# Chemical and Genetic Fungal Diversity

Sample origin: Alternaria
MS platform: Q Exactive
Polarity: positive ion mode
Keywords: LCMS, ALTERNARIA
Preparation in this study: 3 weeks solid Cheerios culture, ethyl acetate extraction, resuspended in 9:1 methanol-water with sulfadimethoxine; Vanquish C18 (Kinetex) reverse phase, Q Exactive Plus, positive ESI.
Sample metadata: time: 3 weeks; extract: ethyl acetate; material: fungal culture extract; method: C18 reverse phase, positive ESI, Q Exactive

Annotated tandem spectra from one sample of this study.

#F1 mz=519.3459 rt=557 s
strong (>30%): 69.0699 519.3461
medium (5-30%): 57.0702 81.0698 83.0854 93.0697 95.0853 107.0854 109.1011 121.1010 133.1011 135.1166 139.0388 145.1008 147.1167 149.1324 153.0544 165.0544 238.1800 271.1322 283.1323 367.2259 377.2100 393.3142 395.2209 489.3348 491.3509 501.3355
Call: Precursor ion composition C34H47O4+; no structure assigned.
Assigned peaks: 519.3461 precursor; 501.3355 C34H45O3+; 491.3509 C33H47O3+; 489.3348 C33H45O3+; 395.2209 C25H31O4+; 393.3142 C28H41O+; 377.2100 C25H29O3+; 367.2259 C24H31O3+; 283.1323 C18H19O3+; 271.1322 C17H19O3+; 165.0544 C9H9O3+; 153.0544 C8H9O3+; 149.1324 C11H17+; 147.1167 C11H15+; 145.1008 C11H13+; 139.0388 C7H7O3+; 135.1166 C10H15+; 133.1011 C10H13+; 109.1011 C8H13+; 107.0854 C8H11+; 95.0853 C7H11+; 93.0697 C7H9+; 83.0854 C6H11+; 81.0698 C6H9+; 69.0699 C5H9+; 57.0702 C4H9+

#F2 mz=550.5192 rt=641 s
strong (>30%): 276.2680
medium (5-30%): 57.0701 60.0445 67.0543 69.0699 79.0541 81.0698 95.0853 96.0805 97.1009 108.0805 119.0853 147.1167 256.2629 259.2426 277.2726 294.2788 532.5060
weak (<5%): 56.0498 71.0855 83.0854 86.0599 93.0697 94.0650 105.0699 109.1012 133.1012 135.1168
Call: [M+H]+ of Cer 35:2;O2, C35H67NO3. Confidence 0.92.
Assigned peaks: 294.2788 C19H36NO+; 276.2680 C19H34N+; 259.2426 C19H31+; 256.2629 C16H34NO+; 147.1167 C11H15+; 133.1012 C10H13+; 119.0853 C9H11+; 109.1012 C8H13+; 108.0805 C7H10N+; 105.0699 C8H9+; 97.1009 C7H13+; 96.0805 C6H10N+; 95.0853 C7H11+; 83.0854 C6H11+; 81.0698 C6H9+; 79.0541 C6H7+; 71.0855 C5H11+; 69.0699 C5H9+; 67.0543 C5H7+; 60.0445 C2H6NO+; 57.0701 C4H9+; 56.0498 C3H6N+

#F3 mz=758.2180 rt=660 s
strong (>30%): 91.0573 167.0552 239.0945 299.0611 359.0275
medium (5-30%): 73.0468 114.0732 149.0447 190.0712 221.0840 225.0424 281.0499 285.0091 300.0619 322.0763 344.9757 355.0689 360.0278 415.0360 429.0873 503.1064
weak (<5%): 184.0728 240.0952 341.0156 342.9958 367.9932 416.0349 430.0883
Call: Not annotated.

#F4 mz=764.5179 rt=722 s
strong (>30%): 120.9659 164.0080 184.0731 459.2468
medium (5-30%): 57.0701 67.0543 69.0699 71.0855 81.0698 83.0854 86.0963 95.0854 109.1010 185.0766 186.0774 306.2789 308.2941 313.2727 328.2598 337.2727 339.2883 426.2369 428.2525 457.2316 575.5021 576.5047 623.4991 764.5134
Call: The ion is best explained as C43H75NO8P+.
Assigned peaks: 764.5134 precursor; 575.5021 C37H67O4+; 339.2883 C21H39O3+; 337.2727 C21H37O3+; 313.2727 C19H37O3+; 308.2941 C20H38NO+; 306.2789 C20H36NO+; 184.0731 C5H15NO4P+; 109.1010 C8H13+; 95.0854 C7H11+; 86.0963 C5H12N+; 83.0854 C6H11+; 81.0698 C6H9+; 71.0855 C5H11+; 69.0699 C5H9+; 67.0543 C5H7+; 57.0701 C4H9+
